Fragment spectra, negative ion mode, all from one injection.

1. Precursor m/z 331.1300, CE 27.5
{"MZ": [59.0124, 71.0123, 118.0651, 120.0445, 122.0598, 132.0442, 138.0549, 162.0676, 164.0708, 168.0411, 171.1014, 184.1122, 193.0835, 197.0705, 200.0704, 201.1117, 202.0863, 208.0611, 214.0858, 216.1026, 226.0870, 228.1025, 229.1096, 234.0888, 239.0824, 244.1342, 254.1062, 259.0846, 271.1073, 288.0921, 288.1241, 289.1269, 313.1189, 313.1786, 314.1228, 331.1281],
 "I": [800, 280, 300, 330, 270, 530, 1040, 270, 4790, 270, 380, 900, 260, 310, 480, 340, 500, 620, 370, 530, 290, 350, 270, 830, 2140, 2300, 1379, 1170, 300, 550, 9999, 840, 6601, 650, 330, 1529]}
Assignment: C17H19N2O5-; most likely C17H20N2O5 as [M-H]-. No structure assigned. Confidence 0.96.
Peaks:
  m/z 331.1281 C17H19N2O5- precursor
  m/z 288.1241 C16H18NO4- (HNCO lost)
  m/z 254.1062 C15H14N2O2-•
  m/z 244.1342 C15H18NO2- (C2HNO3 lost)
  m/z 239.0824 C14H11N2O2- (C3H8O3 lost)
  m/z 208.0611 C10H10NO4-

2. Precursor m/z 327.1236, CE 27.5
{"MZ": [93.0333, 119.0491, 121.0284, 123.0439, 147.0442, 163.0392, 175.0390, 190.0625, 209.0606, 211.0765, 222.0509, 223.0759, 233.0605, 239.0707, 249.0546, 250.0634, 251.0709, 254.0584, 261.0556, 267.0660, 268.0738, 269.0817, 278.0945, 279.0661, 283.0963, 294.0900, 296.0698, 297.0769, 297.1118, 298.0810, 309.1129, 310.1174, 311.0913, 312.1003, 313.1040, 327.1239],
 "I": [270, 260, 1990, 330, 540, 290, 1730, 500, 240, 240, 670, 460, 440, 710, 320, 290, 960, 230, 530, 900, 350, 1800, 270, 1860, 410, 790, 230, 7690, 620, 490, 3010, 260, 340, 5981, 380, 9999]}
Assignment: C19H19O5-; most likely C19H20O5 as [M-H]-. No structure assigned. Confidence 1.00.
Peaks:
  m/z 327.1239 C19H19O5- precursor
  m/z 312.1003 C18H16O5-•
  m/z 297.0769 C17H13O5- (C2H6 lost)
  m/z 294.0900 C18H14O4-•
  m/z 279.0661 C17H11O4- (C2H8O lost)
  m/z 269.0817 C16H13O4- (C3H6O lost)
  m/z 261.0556 C17H9O3- (C2H10O2 lost)
  m/z 233.0605 C16H9O2- (C3H10O3 lost)

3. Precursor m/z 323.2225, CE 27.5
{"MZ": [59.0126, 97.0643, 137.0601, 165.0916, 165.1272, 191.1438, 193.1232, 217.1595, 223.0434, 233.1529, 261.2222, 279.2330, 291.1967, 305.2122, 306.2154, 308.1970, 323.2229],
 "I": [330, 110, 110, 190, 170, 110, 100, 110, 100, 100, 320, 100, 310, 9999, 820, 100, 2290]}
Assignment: C19H31O4-; most likely C19H32O4 as [M-H]-. No structure assigned. Confidence 0.98.
Peaks:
  m/z 323.2229 C19H31O4- precursor
  m/z 305.2122 C19H29O3- (H2O lost)

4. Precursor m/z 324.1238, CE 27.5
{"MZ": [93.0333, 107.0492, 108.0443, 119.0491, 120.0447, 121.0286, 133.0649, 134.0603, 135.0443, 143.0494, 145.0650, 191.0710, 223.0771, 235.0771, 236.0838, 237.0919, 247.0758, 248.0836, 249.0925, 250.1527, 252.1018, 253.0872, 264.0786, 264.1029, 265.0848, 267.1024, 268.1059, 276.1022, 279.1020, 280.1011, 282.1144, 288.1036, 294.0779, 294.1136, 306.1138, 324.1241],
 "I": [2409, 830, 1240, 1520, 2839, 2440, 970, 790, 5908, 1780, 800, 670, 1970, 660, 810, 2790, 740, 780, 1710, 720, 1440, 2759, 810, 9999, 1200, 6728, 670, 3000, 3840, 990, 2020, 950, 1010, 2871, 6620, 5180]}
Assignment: Ion formula C19H18NO4-; adduct and structure open. Confidence 0.95.
Peaks:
  m/z 324.1241 C19H18NO4- precursor
  m/z 306.1138 C19H16NO3- (H2O lost)
  m/z 294.1136 C18H16NO3- (CH2O lost)
  m/z 294.0779 C17H12NO4- (C2H6 lost)
  m/z 288.1036 C19H14NO2- (2 H2O lost)
  m/z 282.1144 C17H16NO3- (C2H2O lost)
  m/z 267.1024 C17H15O3- (C2H3NO lost)
  m/z 264.1029 C17H14NO2- (C2H4O2 lost)
  m/z 253.0872 C16H13O3- (C3H5NO lost)
  m/z 249.0925 C17H13O2- (C2H5NO2 lost)
  m/z 237.0919 C16H13O2- (C3H5NO2 lost)
  m/z 235.0771 C16H11O2- (C3H7NO2 lost)
  m/z 223.0771 C15H11O2-
  m/z 191.0710 C11H11O3-

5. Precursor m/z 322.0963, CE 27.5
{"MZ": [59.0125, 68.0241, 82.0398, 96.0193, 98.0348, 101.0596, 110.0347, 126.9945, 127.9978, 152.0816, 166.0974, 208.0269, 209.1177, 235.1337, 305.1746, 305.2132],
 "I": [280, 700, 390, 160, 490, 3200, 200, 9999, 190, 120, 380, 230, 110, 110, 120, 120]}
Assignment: C15H17ClN3O3-; most likely C15H18ClN3O3 as [M-H]-. No structure assigned. Confidence 0.99.
Peaks:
  m/z 126.9945 C4H2ClN3-•

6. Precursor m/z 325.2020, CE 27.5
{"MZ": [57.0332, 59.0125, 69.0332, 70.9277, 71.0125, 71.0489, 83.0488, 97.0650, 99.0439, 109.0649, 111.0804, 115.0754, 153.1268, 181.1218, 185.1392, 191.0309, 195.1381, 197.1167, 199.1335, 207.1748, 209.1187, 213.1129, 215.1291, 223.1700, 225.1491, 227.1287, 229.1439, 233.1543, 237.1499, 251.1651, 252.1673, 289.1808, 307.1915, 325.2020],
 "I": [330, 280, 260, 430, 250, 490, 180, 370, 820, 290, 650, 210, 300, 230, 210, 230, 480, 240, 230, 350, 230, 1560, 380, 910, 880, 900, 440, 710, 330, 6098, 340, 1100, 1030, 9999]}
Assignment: Ion formula C18H29O5-; adduct and structure open. Confidence 0.97.
Peaks:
  m/z 325.2020 C18H29O5- precursor
  m/z 307.1915 C18H27O4- (H2O lost)
  m/z 289.1808 C18H25O3- (2 H2O lost)
  m/z 251.1651 C15H23O3- (C3H6O2 lost)
  m/z 237.1499 C14H21O3- (C4H8O2 lost)
  m/z 227.1287 C12H19O4- (C6H10O lost)
  m/z 223.1700 C14H23O2-
  m/z 215.1291 C11H19O4-
  m/z 213.1129 C11H17O4-

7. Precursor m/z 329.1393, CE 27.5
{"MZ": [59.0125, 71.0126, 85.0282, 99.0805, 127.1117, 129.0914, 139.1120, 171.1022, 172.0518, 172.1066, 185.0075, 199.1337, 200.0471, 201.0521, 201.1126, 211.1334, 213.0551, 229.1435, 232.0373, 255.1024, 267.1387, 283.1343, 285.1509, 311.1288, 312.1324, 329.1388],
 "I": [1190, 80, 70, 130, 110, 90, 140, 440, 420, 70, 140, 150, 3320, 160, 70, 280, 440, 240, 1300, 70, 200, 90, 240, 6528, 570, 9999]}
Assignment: No annotation.

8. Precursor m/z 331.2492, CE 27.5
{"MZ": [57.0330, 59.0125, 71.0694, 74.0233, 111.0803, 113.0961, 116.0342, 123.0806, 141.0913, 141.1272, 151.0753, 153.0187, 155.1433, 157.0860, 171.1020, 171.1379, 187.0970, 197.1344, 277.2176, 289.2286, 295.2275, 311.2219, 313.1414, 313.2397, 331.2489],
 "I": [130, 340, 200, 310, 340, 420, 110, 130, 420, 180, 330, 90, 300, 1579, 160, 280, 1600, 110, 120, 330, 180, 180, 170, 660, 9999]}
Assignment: Not annotated.

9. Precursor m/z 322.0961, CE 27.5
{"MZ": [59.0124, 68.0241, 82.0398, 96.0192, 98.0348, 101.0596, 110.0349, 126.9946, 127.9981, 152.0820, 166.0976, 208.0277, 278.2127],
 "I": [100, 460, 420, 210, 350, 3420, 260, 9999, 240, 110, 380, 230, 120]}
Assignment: C15H17ClN3O3-; most likely C15H18ClN3O3 as [M-H]-. No structure assigned. Confidence 0.99.
Peaks:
  m/z 126.9946 C4H2ClN3-•

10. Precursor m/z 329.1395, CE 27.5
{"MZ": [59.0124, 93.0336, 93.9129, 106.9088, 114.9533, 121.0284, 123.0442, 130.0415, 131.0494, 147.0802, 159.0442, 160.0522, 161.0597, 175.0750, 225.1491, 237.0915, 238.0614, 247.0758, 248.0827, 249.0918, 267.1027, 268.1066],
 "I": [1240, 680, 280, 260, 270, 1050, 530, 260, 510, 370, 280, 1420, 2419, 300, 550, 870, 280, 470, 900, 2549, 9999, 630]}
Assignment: Ion formula C19H21O5-; adduct and structure open. Confidence 0.95.
Candidates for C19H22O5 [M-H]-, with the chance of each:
  0.14 Chushizisin g, COC(c1ccc(O)cc1)C1COC(c2ccc(O)cc2)C1CO
  0.04 CCc1c(O)cc(O)c(C(=O)c2ccccc2)c1CCOCCO
  0.82 other
Peaks:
  m/z 267.1027 C17H15O3- (C2H6O2 lost)

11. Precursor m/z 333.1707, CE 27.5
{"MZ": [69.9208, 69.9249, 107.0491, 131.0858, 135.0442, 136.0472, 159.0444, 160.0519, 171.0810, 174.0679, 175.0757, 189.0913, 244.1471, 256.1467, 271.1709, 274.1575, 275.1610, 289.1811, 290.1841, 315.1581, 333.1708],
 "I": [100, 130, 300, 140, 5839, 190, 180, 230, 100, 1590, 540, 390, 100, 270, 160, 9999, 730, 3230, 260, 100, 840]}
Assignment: C19H25O5-; most likely C19H26O5 as [M-H]-. No structure assigned. Confidence 0.93.
Peaks:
  m/z 333.1708 C19H25O5- precursor
  m/z 289.1811 C18H25O3- (CO2 lost)
  m/z 274.1575 C17H22O3-•

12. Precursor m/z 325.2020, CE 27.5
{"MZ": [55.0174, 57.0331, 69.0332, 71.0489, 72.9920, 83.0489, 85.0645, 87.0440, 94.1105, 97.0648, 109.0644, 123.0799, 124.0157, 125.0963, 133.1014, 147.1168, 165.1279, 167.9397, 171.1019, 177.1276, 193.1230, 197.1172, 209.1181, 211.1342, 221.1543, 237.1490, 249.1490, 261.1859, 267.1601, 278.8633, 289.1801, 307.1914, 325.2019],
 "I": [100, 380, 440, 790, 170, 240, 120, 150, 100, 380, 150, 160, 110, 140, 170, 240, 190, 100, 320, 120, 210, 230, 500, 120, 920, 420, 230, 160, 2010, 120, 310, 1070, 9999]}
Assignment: Ion formula C18H29O5-; adduct and structure open. Confidence 0.98.
Peaks:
  m/z 325.2019 C18H29O5- precursor
  m/z 307.1914 C18H27O4- (H2O lost)
  m/z 267.1601 C15H23O4- (C3H6O lost)
  m/z 261.1859 C17H25O2- (CH2O2 + H2O lost)
  m/z 221.1543 C14H21O2-
  m/z 211.1342 C12H19O3-
  m/z 209.1181 C12H17O3-
  m/z 193.1230 C12H17O2-

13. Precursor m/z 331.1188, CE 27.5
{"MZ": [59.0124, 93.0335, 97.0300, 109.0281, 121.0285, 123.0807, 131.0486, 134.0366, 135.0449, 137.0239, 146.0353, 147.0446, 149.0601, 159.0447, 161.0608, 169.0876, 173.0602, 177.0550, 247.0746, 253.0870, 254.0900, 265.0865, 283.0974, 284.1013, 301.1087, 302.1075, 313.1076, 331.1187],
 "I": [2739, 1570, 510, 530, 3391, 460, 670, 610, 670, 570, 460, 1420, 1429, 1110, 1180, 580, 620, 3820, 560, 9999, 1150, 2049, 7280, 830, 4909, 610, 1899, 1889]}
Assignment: C18H19O6-; most likely C18H20O6 as [M-H]-. No structure assigned. Confidence 0.93.
Peaks:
  m/z 331.1187 C18H19O6- precursor
  m/z 301.1087 C17H17O5- (CH2O lost)
  m/z 283.0974 C17H15O4- (CH4O2 lost)
  m/z 253.0870 C16H13O3- (C2H6O3 lost)
  m/z 169.0876 C9H13O3-
  m/z 161.0608 C10H9O2-
  m/z 159.0447 C10H7O2-
  m/z 147.0446 C9H7O2-
  m/z 137.0239 C7H5O3-
  m/z 135.0449 C8H7O2-
  m/z 97.0300 C5H5O2-

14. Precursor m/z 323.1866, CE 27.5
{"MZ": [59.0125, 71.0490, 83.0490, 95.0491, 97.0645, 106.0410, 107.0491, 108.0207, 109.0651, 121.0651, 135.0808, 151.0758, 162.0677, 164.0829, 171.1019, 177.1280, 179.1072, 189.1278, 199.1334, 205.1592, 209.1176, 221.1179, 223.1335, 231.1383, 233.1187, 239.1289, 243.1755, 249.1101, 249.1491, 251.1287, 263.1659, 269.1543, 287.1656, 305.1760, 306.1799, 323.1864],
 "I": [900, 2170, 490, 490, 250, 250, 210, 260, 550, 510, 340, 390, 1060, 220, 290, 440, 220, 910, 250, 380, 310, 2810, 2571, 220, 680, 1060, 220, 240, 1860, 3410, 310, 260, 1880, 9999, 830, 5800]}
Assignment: Ion formula C18H27O5-; adduct and structure open. Class: Fatty Acyls. Confidence 1.00.
Peaks:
  m/z 323.1864 C18H27O5- precursor
  m/z 305.1760 C18H25O4- (H2O lost)
  m/z 287.1656 C18H23O3- (2 H2O lost)
  m/z 251.1287 C14H19O4- (C4H8O lost)
  m/z 239.1289 C13H19O4- (C5H8O lost)
  m/z 233.1187 C14H17O3- (C4H10O2 lost)
  m/z 221.1179 C13H17O3-
  m/z 177.1280 C12H17O-

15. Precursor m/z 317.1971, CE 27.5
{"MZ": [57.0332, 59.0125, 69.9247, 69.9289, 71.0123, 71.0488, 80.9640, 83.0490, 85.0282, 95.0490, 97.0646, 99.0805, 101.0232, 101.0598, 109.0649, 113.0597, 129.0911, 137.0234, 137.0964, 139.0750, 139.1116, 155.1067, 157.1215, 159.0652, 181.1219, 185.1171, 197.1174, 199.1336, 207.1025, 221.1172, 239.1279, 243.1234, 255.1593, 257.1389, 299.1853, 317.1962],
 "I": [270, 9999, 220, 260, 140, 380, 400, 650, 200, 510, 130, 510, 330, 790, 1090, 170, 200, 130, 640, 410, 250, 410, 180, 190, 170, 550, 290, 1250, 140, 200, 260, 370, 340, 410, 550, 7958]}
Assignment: Not annotated.

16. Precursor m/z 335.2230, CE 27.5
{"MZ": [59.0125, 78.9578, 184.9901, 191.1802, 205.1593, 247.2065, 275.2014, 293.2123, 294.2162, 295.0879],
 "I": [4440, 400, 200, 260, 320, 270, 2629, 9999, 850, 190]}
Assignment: Ion formula C20H31O4-; adduct and structure open. Confidence 1.00.
Peaks:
  m/z 293.2123 C18H29O3- (C2H2O lost)

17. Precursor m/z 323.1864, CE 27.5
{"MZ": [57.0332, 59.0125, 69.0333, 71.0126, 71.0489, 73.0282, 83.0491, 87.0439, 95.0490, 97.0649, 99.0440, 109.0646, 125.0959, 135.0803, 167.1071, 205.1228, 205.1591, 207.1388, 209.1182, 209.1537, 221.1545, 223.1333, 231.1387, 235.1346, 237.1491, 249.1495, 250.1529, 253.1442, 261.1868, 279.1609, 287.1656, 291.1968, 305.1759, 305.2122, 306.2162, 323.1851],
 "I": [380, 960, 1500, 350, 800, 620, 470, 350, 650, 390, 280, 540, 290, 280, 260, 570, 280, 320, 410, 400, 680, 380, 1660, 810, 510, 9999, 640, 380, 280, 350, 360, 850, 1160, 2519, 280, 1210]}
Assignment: Ion formula C18H27O5-; adduct and structure open. Confidence 1.00.
Peaks:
  m/z 323.1851 C18H27O5- precursor
  m/z 305.1759 C18H25O4- (H2O lost)
  m/z 249.1495 C15H21O3- (C3H6O2 lost)
  m/z 235.1346 C14H19O3- (C4H8O2 lost)
  m/z 231.1387 C15H19O2- (C3H8O3 lost)
  m/z 221.1545 C14H21O2-
  m/z 209.1182 C12H17O3-

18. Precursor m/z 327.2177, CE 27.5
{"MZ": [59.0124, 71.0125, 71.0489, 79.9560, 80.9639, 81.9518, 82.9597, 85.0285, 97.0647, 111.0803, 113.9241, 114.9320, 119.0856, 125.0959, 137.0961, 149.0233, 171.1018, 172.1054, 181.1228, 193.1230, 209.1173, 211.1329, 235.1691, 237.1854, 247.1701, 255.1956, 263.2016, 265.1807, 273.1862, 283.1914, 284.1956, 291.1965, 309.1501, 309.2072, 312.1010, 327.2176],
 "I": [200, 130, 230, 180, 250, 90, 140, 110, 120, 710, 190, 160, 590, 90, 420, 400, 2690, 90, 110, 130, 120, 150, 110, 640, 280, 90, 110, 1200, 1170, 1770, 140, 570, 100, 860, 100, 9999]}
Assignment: Neutral formula C18H32O5 ([M-H]-); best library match 9-epi-9-F1t-PhytoP, SMILES CCC1C(O)CC(O)C1C=CC(O)CCCCCCCC(=O)O. The spectrum does not place double bonds or branches. Class: Lipids and lipid-like molecules > Fatty Acyls. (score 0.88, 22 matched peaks).
Peaks:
  m/z 327.2176 C18H31O5- precursor
  m/z 309.2072 C18H29O4- (H2O lost)
  m/z 291.1965 C18H27O3- (2 H2O lost)
  m/z 283.1914 C16H27O4- (C2H4O lost)
  m/z 273.1862 C18H25O2- (3 H2O lost)
  m/z 265.1807 C16H25O3- (C2H6O2 lost)
  m/z 263.2016 C17H27O2- (CH2O2 + H2O lost)
  m/z 247.1701 C16H23O2- (C2H8O3 lost)
  m/z 193.1230 C12H17O2-

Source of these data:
Species named by the depositors: Cucurbita moschata
MS platform: Q Exactive
Study: Reference metabolome of Cucurbita moschata, several tissues, redundant spectra removed
